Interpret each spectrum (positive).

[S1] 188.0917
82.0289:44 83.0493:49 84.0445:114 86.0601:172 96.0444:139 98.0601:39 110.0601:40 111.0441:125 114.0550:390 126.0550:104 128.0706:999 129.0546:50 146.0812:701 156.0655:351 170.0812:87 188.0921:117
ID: The ion is C8H14NO4+. Likely class: Organooxygen compounds. May be an in-source fragment. Confidence 1.00. RT 88 s.
Peaks: m/z 82.0289 C4H4NO+; m/z 83.0493 C5H7O+; m/z 84.0445 C4H6NO+; m/z 86.0601 C4H8NO+; m/z 96.0444 C5H6NO+ (loss of C3H8O3); m/z 111.0441 C6H7O2+ (loss of C2H7NO2); m/z 114.0550 C5H8NO2+ (loss of C3H6O2); m/z 126.0550 C6H8NO2+ (loss of C2H6O2); m/z 128.0706 C6H10NO2+ (loss of C2H4O2); m/z 129.0546 C6H9O3+ (loss of C2H5NO); m/z 146.0812 C6H12NO3+ (loss of C2H2O); m/z 156.0655 C7H10NO3+ (loss of CH4O); m/z 170.0812 C8H12NO3+ (loss of H2O); m/z 188.0921 C8H14NO4+ precursor

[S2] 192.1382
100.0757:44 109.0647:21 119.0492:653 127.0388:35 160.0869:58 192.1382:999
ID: The ion is C12H18NO+. Likely class: Benzene and substituted derivatives. Confidence 1.00. RT 90 s.
Peaks: m/z 100.0757 C5H10NO+ (loss of C7H8); m/z 119.0492 C8H7O+ (loss of C4H11N); m/z 192.1382 C12H18NO+ precursor

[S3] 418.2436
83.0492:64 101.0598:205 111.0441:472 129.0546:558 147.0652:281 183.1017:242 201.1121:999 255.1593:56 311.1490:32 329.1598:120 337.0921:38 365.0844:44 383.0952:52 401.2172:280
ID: C20H32O8, [M+NH4]+: (AA-BD)2 cylic or an isomer (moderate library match). C1CCC(=O)OCCCCOC(=O)CCCCC(=O)OCCCCOC(=O)C1. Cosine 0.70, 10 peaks. RT 84 s.
Peaks: m/z 83.0492 C5H7O+; m/z 101.0598 C5H9O2+; m/z 111.0441 C6H7O2+; m/z 129.0546 C6H9O3+; m/z 147.0652 C6H11O4+; m/z 183.1017 C10H15O3+; m/z 201.1121 C10H17O4+; m/z 255.1593 C14H23O4+; m/z 401.2172 C20H33O8+ (loss of NH3)

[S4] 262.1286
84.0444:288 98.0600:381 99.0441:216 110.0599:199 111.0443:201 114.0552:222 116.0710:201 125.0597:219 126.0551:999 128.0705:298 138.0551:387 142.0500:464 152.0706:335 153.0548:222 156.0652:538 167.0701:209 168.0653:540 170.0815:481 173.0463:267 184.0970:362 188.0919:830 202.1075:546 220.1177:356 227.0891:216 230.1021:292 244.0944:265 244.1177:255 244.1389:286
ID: Likely formula C11H19NO6 ([M+H]+, ion C11H20NO6+). Confidence 0.78. RT 87 s.
Peaks: m/z 84.0444 C4H6NO+; m/z 98.0600 C5H8NO+; m/z 99.0441 C5H7O2+; m/z 110.0599 C6H8NO+; m/z 111.0443 C6H7O2+; m/z 114.0552 C5H8NO2+; m/z 116.0710 C5H10NO2+; m/z 125.0597 C7H9O2+; m/z 126.0551 C6H8NO2+; m/z 128.0705 C6H10NO2+; m/z 138.0551 C7H8NO2+; m/z 142.0500 C6H8NO3+; m/z 152.0706 C8H10NO2+; m/z 153.0548 C8H9O3+; m/z 156.0652 C7H10NO3+; m/z 167.0701 C9H11O3+ (loss of C2H9NO3); m/z 168.0653 C8H10NO3+ (loss of C3H10O3); m/z 170.0815 C8H12NO3+ (loss of C3H8O3); m/z 184.0970 C9H14NO3+ (loss of C2H6O3); m/z 188.0919 C8H14NO4+ (loss of C3H6O2); m/z 202.1075 C9H16NO4+ (loss of C2H4O2); m/z 220.1177 C9H18NO5+ (loss of C2H2O); m/z 230.1021 C10H16NO5+ (loss of CH4O); m/z 244.0944 C11H16O6+•; m/z 244.1177 C11H18NO5+ (loss of H2O)

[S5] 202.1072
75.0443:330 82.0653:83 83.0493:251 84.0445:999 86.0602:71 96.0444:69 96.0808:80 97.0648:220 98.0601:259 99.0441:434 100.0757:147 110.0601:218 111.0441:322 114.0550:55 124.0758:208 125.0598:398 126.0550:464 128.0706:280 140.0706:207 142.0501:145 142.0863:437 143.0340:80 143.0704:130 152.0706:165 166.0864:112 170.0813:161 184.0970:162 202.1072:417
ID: The ion is C9H16NO4+. Confidence 1.00. RT 86 s.
Peaks: m/z 75.0443 C3H7O2+; m/z 82.0653 C5H8N+; m/z 83.0493 C5H7O+; m/z 84.0445 C4H6NO+; m/z 86.0602 C4H8NO+; m/z 96.0444 C5H6NO+; m/z 96.0808 C6H10N+; m/z 97.0648 C6H9O+; m/z 98.0601 C5H8NO+; m/z 99.0441 C5H7O2+; m/z 100.0757 C5H10NO+; m/z 110.0601 C6H8NO+ (loss of C3H8O3); m/z 111.0441 C6H7O2+ (loss of C3H9NO2); m/z 114.0550 C5H8NO2+ (loss of C4H8O2); m/z 124.0758 C7H10NO+ (loss of C2H6O3); m/z 125.0598 C7H9O2+ (loss of C2H7NO2); m/z 126.0550 C6H8NO2+ (loss of C3H8O2); m/z 128.0706 C6H10NO2+ (loss of C3H6O2); m/z 140.0706 C7H10NO2+ (loss of C2H6O2); m/z 142.0501 C6H8NO3+ (loss of C3H8O); m/z 142.0863 C7H12NO2+ (loss of C2H4O2); m/z 143.0340 C6H7O4+ (loss of C3H9N); m/z 143.0704 C7H11O3+ (loss of C2H5NO); m/z 152.0706 C8H10NO2+ (loss of CH6O2); m/z 166.0864 C9H12NO2+ (loss of 2 H2O); m/z 170.0813 C8H12NO3+ (loss of CH4O); m/z 184.0970 C9H14NO3+ (loss of H2O); m/z 202.1072 C9H16NO4+ precursor

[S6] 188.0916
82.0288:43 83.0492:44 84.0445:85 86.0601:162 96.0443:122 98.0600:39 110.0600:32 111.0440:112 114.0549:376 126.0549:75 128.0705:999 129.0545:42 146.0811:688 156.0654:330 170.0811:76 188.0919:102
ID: The ion is C8H14NO4+. Confidence 1.00. RT 93 s.
Peaks: m/z 82.0288 C4H4NO+; m/z 83.0492 C5H7O+; m/z 84.0445 C4H6NO+; m/z 86.0601 C4H8NO+; m/z 96.0443 C5H6NO+ (loss of C3H8O3); m/z 111.0440 C6H7O2+ (loss of C2H7NO2); m/z 114.0549 C5H8NO2+ (loss of C3H6O2); m/z 126.0549 C6H8NO2+ (loss of C2H6O2); m/z 128.0705 C6H10NO2+ (loss of C2H4O2); m/z 129.0545 C6H9O3+ (loss of C2H5NO); m/z 146.0811 C6H12NO3+ (loss of C2H2O); m/z 156.0654 C7H10NO3+ (loss of CH4O); m/z 170.0811 C8H12NO3+ (loss of H2O); m/z 188.0919 C8H14NO4+ precursor

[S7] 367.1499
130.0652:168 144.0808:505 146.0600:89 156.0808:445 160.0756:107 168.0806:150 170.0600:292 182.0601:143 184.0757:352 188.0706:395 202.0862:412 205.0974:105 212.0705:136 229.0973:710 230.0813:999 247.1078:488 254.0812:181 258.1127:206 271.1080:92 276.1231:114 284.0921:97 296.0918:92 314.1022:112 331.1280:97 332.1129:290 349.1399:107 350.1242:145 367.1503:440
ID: Formula only (level 4): C17H22N2O7, [M+H]+. RT 90 s.
Peaks: m/z 130.0652 C9H8N+; m/z 144.0808 C10H10N+; m/z 146.0600 C9H8NO+; m/z 156.0808 C11H10N+; m/z 160.0756 C10H10NO+; m/z 168.0806 C12H10N+; m/z 170.0600 C11H8NO+; m/z 182.0601 C12H8NO+; m/z 184.0757 C12H10NO+; m/z 188.0706 C11H10NO2+; m/z 202.0862 C12H12NO2+; m/z 205.0974 C11H13N2O2+; m/z 229.0973 C13H13N2O2+; m/z 230.0813 C13H12NO3+; m/z 247.1078 C13H15N2O3+; m/z 254.0812 C15H12NO3+; m/z 258.1127 C15H16NO3+; m/z 271.1080 C15H15N2O3+ (loss of C2H8O4); m/z 276.1231 C15H18NO4+ (loss of C2H5NO3); m/z 284.0921 C16H14NO4+ (loss of CH9NO3); m/z 296.0918 C17H14NO4+ (loss of H9NO3); m/z 314.1022 C17H16NO5+ (loss of 2 H2O + NH3); m/z 332.1129 C17H18NO6+ (loss of H2O + NH3); m/z 349.1399 C17H21N2O6+ (loss of H2O); m/z 350.1242 C17H20NO7+ (loss of NH3); m/z 367.1503 C17H23N2O7+ precursor

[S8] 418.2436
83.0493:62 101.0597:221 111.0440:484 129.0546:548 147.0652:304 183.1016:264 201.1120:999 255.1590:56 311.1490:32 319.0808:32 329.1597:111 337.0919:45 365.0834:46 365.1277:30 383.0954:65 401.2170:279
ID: The ion is C20H36NO8+. Confidence 1.00. RT 96 s.
Peaks: m/z 83.0493 C5H7O+; m/z 101.0597 C5H9O2+; m/z 111.0440 C6H7O2+; m/z 129.0546 C6H9O3+; m/z 147.0652 C6H11O4+; m/z 183.1016 C10H15O3+; m/z 201.1120 C10H17O4+; m/z 255.1590 C14H23O4+; m/z 329.1597 C16H25O7+ (loss of C4H11NO); m/z 401.2170 C20H33O8+ (loss of NH3)

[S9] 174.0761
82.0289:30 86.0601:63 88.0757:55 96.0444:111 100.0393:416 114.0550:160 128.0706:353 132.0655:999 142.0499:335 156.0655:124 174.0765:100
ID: Likely formula C7H11NO4 ([M+H]+, ion C7H12NO4+). Confidence 0.99. RT 91 s.
Peaks: m/z 86.0601 C4H8NO+ (loss of C3H4O3); m/z 88.0757 C4H10NO+ (loss of C3H2O3); m/z 96.0444 C5H6NO+ (loss of C2H6O3); m/z 100.0393 C4H6NO2+ (loss of C3H6O2); m/z 114.0550 C5H8NO2+ (loss of C2H4O2); m/z 128.0706 C6H10NO2+ (loss of CH2O2); m/z 132.0655 C5H10NO3+ (loss of C2H2O); m/z 142.0499 C6H8NO3+ (loss of CH4O); m/z 156.0655 C7H10NO3+ (loss of H2O); m/z 174.0765 C7H12NO4+ precursor

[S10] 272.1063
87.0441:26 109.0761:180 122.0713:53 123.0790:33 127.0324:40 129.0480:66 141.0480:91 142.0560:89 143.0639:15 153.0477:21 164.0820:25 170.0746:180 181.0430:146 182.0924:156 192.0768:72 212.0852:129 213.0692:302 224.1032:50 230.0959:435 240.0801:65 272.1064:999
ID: Likely formula C11H17N3O3S ([M+H]+, ion C11H18N3O3S+). Confidence 0.99. RT 91 s.
Peaks: m/z 87.0441 C4H7O2+; m/z 109.0761 C6H9N2+; m/z 122.0713 C6H8N3+; m/z 127.0324 C5H7N2S+; m/z 129.0480 C5H9N2S+; m/z 141.0480 C6H9N2S+; m/z 153.0477 C7H9N2S+; m/z 164.0820 C8H10N3O+; m/z 170.0746 C7H12N3S+; m/z 181.0430 C8H9N2OS+ (loss of C3H9NO2); m/z 182.0924 C8H12N3O2+ (loss of C3H6OS); m/z 192.0768 C9H10N3O2+ (loss of C2H8OS); m/z 212.0852 C9H14N3OS+ (loss of C2H4O2); m/z 213.0692 C9H13N2O2S+ (loss of C2H5NO); m/z 224.1032 C10H14N3O3+ (loss of CH4S); m/z 230.0959 C9H16N3O2S+ (loss of C2H2O); m/z 240.0801 C10H14N3O2S+ (loss of CH4O); m/z 272.1064 C11H18N3O3S+ precursor
Possible structures for C11H17N3O3S [M+H]+ (probability): COC(=O)C(Cc1c(SC)ncn1C)NC(C)=O (in silico) (0.11); not listed (0.89)

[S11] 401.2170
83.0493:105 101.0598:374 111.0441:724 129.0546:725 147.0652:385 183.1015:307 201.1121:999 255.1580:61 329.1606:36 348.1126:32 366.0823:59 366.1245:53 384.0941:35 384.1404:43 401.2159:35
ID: The ion is C20H33O8+. Likely class: Carboxylic acids and derivatives. Confidence 1.00. RT 89 s.
Peaks: m/z 83.0493 C5H7O+; m/z 101.0598 C5H9O2+; m/z 111.0441 C6H7O2+; m/z 129.0546 C6H9O3+; m/z 147.0652 C6H11O4+; m/z 183.1015 C10H15O3+; m/z 201.1121 C10H17O4+; m/z 401.2159 C20H33O8+ precursor

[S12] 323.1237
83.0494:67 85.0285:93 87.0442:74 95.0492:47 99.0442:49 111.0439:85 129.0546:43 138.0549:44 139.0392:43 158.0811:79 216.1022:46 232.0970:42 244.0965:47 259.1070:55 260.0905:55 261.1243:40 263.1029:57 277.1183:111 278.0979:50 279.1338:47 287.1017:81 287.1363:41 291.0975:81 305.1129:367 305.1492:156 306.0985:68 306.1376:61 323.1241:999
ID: The ion is C15H19N2O6+. Confidence 0.93. RT 94 s.
Peaks: m/z 83.0494 C5H7O+; m/z 85.0285 C4H5O2+; m/z 87.0442 C4H7O2+; m/z 95.0492 C6H7O+; m/z 99.0442 C5H7O2+; m/z 111.0439 C6H7O2+; m/z 129.0546 C6H9O3+; m/z 138.0549 C7H8NO2+; m/z 139.0392 C7H7O3+; m/z 158.0811 C7H12NO3+; m/z 216.1022 C13H14NO2+; m/z 232.0970 C13H14NO3+ (loss of C2H5NO3); m/z 244.0965 C14H14NO3+ (loss of CH5NO3); m/z 259.1070 C14H15N2O3+ (loss of CH2O2 + H2O); m/z 261.1243 C14H17N2O3+ (loss of CH2O3); m/z 263.1029 C13H15N2O4+ (loss of C2H4O2); m/z 277.1183 C14H17N2O4+ (loss of CH2O2); m/z 279.1338 C14H19N2O4+ (loss of CO2); m/z 291.0975 C14H15N2O5+ (loss of CH4O); m/z 305.1129 C15H17N2O5+ (loss of H2O); m/z 323.1241 C15H19N2O6+ precursor

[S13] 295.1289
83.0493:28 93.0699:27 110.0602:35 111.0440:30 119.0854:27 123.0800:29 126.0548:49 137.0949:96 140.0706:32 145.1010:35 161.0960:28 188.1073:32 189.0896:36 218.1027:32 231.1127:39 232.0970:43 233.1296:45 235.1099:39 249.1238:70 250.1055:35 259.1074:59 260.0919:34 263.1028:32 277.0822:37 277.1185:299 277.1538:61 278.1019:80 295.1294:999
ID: The ion is C14H19N2O5+. Confidence 0.98. RT 95 s.
Peaks: m/z 83.0493 C5H7O+; m/z 93.0699 C7H9+; m/z 110.0602 C6H8NO+; m/z 111.0440 C6H7O2+; m/z 119.0854 C9H11+; m/z 123.0800 C8H11O+; m/z 126.0548 C6H8NO2+; m/z 140.0706 C7H10NO2+; m/z 145.1010 C11H13+; m/z 161.0960 C11H13O+; m/z 188.1073 C12H14NO+; m/z 218.1027 C9H16NO5+ (loss of C5H3N); m/z 231.1127 C13H15N2O2+ (loss of CH2O2 + H2O); m/z 232.0970 C13H14NO3+ (loss of CH5NO2); m/z 249.1238 C13H17N2O3+ (loss of CH2O2); m/z 259.1074 C14H15N2O3+ (loss of 2 H2O); m/z 260.0919 C14H14NO4+ (loss of H2O + NH3); m/z 263.1028 C13H15N2O4+ (loss of CH4O); m/z 277.1185 C14H17N2O4+ (loss of H2O); m/z 278.1019 C14H16NO5+ (loss of NH3); m/z 295.1294 C14H19N2O5+ precursor

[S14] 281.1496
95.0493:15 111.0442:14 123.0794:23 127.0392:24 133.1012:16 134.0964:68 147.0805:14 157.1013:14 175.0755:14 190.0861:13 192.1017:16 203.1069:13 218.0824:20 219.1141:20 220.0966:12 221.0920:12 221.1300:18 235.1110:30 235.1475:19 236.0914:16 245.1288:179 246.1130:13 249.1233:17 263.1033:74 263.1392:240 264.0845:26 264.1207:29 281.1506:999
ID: The ion is C14H21N2O4+. Confidence 0.95. RT 95 s.
Peaks: m/z 95.0493 C6H7O+; m/z 111.0442 C6H7O2+; m/z 127.0392 C6H7O3+; m/z 133.1012 C10H13+; m/z 134.0964 C9H12N+; m/z 147.0805 C10H11O+; m/z 157.1013 C12H13+; m/z 175.0755 C11H11O2+; m/z 190.0861 C11H12NO2+ (loss of C3H9NO2); m/z 192.1017 C11H14NO2+ (loss of C3H7NO2); m/z 203.1069 C13H15O2+ (loss of CH6N2O2); m/z 220.0966 C12H14NO3+ (loss of C2H7NO); m/z 221.0920 C11H13N2O3+ (loss of C3H8O); m/z 236.0914 C12H14NO4+ (loss of C2H7N); m/z 245.1288 C14H17N2O2+ (loss of 2 H2O); m/z 246.1130 C14H16NO3+ (loss of H2O + NH3); m/z 249.1233 C13H17N2O3+ (loss of CH4O); m/z 263.1392 C14H19N2O3+ (loss of H2O); m/z 281.1506 C14H21N2O4+ precursor

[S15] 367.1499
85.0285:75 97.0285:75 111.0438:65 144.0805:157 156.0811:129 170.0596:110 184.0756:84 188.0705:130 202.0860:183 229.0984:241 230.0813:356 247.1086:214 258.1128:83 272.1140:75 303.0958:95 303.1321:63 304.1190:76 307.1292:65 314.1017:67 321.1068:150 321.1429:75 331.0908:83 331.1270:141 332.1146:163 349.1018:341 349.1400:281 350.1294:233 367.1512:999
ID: Likely formula C17H22N2O7 ([M+H]+, ion C17H23N2O7+). Confidence 0.95. RT 96 s.
Peaks: m/z 85.0285 C4H5O2+; m/z 97.0285 C5H5O2+; m/z 111.0438 C6H7O2+; m/z 144.0805 C10H10N+; m/z 156.0811 C11H10N+; m/z 170.0596 C11H8NO+; m/z 184.0756 C12H10NO+; m/z 188.0705 C11H10NO2+; m/z 202.0860 C12H12NO2+; m/z 230.0813 C13H12NO3+; m/z 247.1086 C13H15N2O3+; m/z 258.1128 C15H16NO3+; m/z 272.1140 C12H18NO6+ (loss of C5H5NO); m/z 303.1321 C13H21NO7+•; m/z 304.1190 C16H18NO5+ (loss of CH5NO2); m/z 307.1292 C15H19N2O5+ (loss of C2H4O2); m/z 314.1017 C17H16NO5+ (loss of 2 H2O + NH3); m/z 349.1400 C17H21N2O6+ (loss of H2O); m/z 367.1512 C17H23N2O7+ precursor

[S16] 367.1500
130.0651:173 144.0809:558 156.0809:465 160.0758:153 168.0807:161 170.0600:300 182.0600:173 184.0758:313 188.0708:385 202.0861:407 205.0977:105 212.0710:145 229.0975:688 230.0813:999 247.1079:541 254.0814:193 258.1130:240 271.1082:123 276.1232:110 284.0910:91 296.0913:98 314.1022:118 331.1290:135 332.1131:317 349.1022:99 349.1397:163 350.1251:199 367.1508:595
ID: C17H23N2O7+ fits the precursor and fragments; [M+H]+ of C17H22N2O7. Structure not assigned. RT 84 s.
Peaks: m/z 130.0651 C9H8N+; m/z 144.0809 C10H10N+; m/z 156.0809 C11H10N+; m/z 160.0758 C10H10NO+; m/z 168.0807 C12H10N+; m/z 170.0600 C11H8NO+; m/z 182.0600 C12H8NO+; m/z 184.0758 C12H10NO+; m/z 188.0708 C11H10NO2+; m/z 202.0861 C12H12NO2+; m/z 205.0977 C11H13N2O2+; m/z 229.0975 C13H13N2O2+; m/z 230.0813 C13H12NO3+; m/z 247.1079 C13H15N2O3+; m/z 254.0814 C15H12NO3+; m/z 258.1130 C15H16NO3+; m/z 271.1082 C15H15N2O3+ (loss of C2H8O4); m/z 276.1232 C15H18NO4+ (loss of C2H5NO3); m/z 284.0910 C16H14NO4+ (loss of CH9NO3); m/z 296.0913 C17H14NO4+ (loss of H9NO3); m/z 314.1022 C17H16NO5+ (loss of 2 H2O + NH3); m/z 331.1290 C17H19N2O5+ (loss of 2 H2O); m/z 332.1131 C17H18NO6+ (loss of H2O + NH3); m/z 349.1397 C17H21N2O6+ (loss of H2O); m/z 367.1508 C17H23N2O7+ precursor

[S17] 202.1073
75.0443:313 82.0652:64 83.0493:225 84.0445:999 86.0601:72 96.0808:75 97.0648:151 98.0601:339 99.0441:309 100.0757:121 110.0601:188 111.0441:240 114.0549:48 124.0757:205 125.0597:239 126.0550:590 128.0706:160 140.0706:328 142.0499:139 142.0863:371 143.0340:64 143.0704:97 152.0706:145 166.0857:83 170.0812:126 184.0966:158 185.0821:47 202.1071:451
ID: The ion is C9H16NO4+. Confidence 1.00. RT 92 s.
Peaks: m/z 75.0443 C3H7O2+; m/z 82.0652 C5H8N+; m/z 83.0493 C5H7O+; m/z 84.0445 C4H6NO+; m/z 86.0601 C4H8NO+; m/z 96.0808 C6H10N+; m/z 97.0648 C6H9O+; m/z 98.0601 C5H8NO+; m/z 99.0441 C5H7O2+; m/z 100.0757 C5H10NO+; m/z 110.0601 C6H8NO+ (loss of C3H8O3); m/z 111.0441 C6H7O2+ (loss of C3H9NO2); m/z 114.0549 C5H8NO2+ (loss of C4H8O2); m/z 124.0757 C7H10NO+ (loss of C2H6O3); m/z 125.0597 C7H9O2+ (loss of C2H7NO2); m/z 126.0550 C6H8NO2+ (loss of C3H8O2); m/z 128.0706 C6H10NO2+ (loss of C3H6O2); m/z 140.0706 C7H10NO2+ (loss of C2H6O2); m/z 142.0499 C6H8NO3+ (loss of C3H8O); m/z 142.0863 C7H12NO2+ (loss of C2H4O2); m/z 143.0340 C6H7O4+ (loss of C3H9N); m/z 143.0704 C7H11O3+ (loss of C2H5NO); m/z 152.0706 C8H10NO2+ (loss of CH6O2); m/z 166.0857 C9H12NO2+ (loss of 2 H2O); m/z 170.0812 C8H12NO3+ (loss of CH4O); m/z 184.0966 C9H14NO3+ (loss of H2O); m/z 202.1071 C9H16NO4+ precursor

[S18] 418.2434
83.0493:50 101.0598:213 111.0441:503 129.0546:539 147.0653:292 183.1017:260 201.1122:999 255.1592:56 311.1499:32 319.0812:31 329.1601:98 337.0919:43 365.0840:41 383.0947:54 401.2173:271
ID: The ion is C20H36NO8+. Confidence 1.00. RT 90 s.
Peaks: m/z 83.0493 C5H7O+; m/z 101.0598 C5H9O2+; m/z 111.0441 C6H7O2+; m/z 129.0546 C6H9O3+; m/z 147.0653 C6H11O4+; m/z 183.1017 C10H15O3+; m/z 201.1122 C10H17O4+; m/z 255.1592 C14H23O4+; m/z 329.1601 C16H25O7+ (loss of C4H11NO); m/z 401.2173 C20H33O8+ (loss of NH3)

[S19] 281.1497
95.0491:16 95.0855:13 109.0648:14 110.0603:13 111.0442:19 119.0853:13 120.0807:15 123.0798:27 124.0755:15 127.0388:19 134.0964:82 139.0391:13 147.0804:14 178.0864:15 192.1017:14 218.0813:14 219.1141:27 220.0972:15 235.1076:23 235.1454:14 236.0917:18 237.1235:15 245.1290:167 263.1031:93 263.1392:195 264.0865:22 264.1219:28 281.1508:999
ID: The ion is C14H21N2O4+. Confidence 0.95. RT 89 s.
Peaks: m/z 95.0491 C6H7O+; m/z 95.0855 C7H11+; m/z 109.0648 C7H9O+; m/z 110.0603 C6H8NO+; m/z 111.0442 C6H7O2+; m/z 119.0853 C9H11+; m/z 120.0807 C8H10N+; m/z 123.0798 C8H11O+; m/z 124.0755 C7H10NO+; m/z 127.0388 C6H7O3+; m/z 134.0964 C9H12N+; m/z 139.0391 C7H7O3+; m/z 147.0804 C10H11O+; m/z 178.0864 C10H12NO2+; m/z 192.1017 C11H14NO2+ (loss of C3H7NO2); m/z 218.0813 C12H12NO3+ (loss of C2H9NO); m/z 220.0972 C12H14NO3+ (loss of C2H7NO); m/z 235.1076 C12H15N2O3+ (loss of C2H6O); m/z 236.0917 C12H14NO4+ (loss of C2H7N); m/z 237.1235 C12H17N2O3+ (loss of C2H4O); m/z 245.1290 C14H17N2O2+ (loss of 2 H2O); m/z 263.1392 C14H19N2O3+ (loss of H2O); m/z 281.1508 C14H21N2O4+ precursor

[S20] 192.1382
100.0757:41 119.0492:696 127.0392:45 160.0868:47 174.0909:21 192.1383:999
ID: The ion is C12H18NO+. Likely class: Benzene and substituted derivatives. Confidence 1.00. RT 84 s.
Peaks: m/z 100.0757 C5H10NO+ (loss of C7H8); m/z 119.0492 C8H7O+ (loss of C4H11N); m/z 192.1383 C12H18NO+ precursor

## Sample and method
Source given for the study: environmental samples
MS platform: Q Exactive
Study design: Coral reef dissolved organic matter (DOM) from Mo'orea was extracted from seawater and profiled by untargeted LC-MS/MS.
Material: seawater DOM (PPL extract)
Method: Q Exactive LC-MS/MS, PPL extract
Setting: coral reef, Mo'orea
Dataset: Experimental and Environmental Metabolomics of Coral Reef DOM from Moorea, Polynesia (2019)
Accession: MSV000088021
